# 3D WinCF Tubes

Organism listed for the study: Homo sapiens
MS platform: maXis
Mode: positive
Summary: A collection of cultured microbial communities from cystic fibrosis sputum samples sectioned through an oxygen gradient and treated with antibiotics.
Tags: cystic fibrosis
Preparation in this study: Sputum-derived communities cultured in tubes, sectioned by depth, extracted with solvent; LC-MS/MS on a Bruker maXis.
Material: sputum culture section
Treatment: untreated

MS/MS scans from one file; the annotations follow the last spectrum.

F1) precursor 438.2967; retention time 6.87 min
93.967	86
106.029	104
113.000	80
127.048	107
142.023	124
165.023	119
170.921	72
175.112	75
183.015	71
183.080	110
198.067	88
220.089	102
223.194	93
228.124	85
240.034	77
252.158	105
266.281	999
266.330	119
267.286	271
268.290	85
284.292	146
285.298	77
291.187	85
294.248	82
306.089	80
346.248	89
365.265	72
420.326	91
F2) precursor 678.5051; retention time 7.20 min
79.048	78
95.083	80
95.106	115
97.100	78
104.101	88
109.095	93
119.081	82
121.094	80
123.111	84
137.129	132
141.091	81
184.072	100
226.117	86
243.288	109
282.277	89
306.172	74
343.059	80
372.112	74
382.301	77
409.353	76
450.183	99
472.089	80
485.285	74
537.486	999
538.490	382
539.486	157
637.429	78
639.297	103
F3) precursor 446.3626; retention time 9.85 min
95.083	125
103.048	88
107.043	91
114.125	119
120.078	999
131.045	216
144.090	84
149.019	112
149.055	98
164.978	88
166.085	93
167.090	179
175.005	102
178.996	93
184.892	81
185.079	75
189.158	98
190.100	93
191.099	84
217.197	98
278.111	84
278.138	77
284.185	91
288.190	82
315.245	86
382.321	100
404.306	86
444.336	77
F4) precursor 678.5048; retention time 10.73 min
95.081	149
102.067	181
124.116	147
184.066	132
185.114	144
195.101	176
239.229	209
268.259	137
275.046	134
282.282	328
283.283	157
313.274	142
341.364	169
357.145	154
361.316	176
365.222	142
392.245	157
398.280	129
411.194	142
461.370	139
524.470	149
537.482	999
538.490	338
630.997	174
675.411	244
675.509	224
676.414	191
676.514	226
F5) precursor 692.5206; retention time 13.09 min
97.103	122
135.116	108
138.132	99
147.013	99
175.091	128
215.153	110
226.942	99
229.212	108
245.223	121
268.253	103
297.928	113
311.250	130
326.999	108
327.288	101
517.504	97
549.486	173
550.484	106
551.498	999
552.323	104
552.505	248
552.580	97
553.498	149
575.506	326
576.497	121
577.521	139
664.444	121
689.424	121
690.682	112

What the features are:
F1 (438.2967): Composition C21H45NO6P+; not identified further. (p = 0.91).
Fragment ions: 346.248 C18H37NO3P+ (C3H8O3 lost); 284.292 C18H38NO+ (C3H7O5P lost); 266.281 C18H36N+ (C3H9O6P lost); 183.080 C13H11O+; 175.112 C12H15O+; 113.000 CH6O4P+; 106.029 C6H4NO+
F2 (678.5051): Composition C36H73NO8P+; not identified further. Likely class: Glycerophospholipids.
Fragment ions: 537.486 C34H65O4+ (C2H8NO4P lost); 282.277 C18H36NO+; 141.091 C8H13O2+; 97.100 C7H13+
F3 (446.3626): Composition C28H48NO3+; not identified further. Likely class: Carboxylic acids and derivatives.
Fragment ions: 166.085 C9H12NO2+
F4 (678.5048): Lipid: PE 31:0 (C36H72NO8P, [M+H]+).
Fragment ions: 537.482 C34H65O4+ (C2H8NO4P lost); 313.274 C19H37O3+; 195.101 C11H15O3+
F5 (692.5206): PE 32:0, C37H74NO8P, [M+H]+; phosphatidylethanolamine by its class-specific fragments.
Fragment ions: 576.497 C36H66NO4+ (CH9O4P lost); 551.498 C35H67O4+ (C2H8NO4P lost); 550.484 C34H64NO4+ (C3H11O4P lost); 549.486 C35H65O4+ (C2H10NO4P lost); 327.288 C20H39O3+; 135.116 C10H15+
